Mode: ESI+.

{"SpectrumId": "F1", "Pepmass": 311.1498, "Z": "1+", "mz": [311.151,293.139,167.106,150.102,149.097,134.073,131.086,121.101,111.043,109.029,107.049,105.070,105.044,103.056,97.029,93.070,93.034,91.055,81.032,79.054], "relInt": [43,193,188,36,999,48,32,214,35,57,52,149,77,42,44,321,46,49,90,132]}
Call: Composition C16H23O6+; not identified further. Retention 2.3 min.
Chance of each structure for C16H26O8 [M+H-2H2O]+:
  CC(C)(O)C1CC=C(C(=O)OCC(O)C(O)C(O)C(O)C=O)CC1, p=0.09
  Eucalmaidin a, CC(C)(O)C1CC=C(C(=O)OCC2OC(O)C(O)C(O)C2O)CC1, p=0.05
  not listed, p=0.86

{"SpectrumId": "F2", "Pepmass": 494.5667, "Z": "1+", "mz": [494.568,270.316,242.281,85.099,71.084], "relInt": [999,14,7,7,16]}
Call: Composition C34H72N+; not identified further. Class: Organonitrogen compounds. Retention 5.2 min.

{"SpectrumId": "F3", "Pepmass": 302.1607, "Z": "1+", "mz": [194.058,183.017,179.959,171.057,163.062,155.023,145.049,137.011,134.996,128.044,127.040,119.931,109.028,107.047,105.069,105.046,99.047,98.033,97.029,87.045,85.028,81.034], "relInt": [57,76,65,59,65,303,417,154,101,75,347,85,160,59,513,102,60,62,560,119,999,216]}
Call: Composition C14H24NO6+; not identified further. Retention 2.2 min.

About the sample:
Acquired on: Maxis II HD Bruker q-TOF
Run type: standard
Study: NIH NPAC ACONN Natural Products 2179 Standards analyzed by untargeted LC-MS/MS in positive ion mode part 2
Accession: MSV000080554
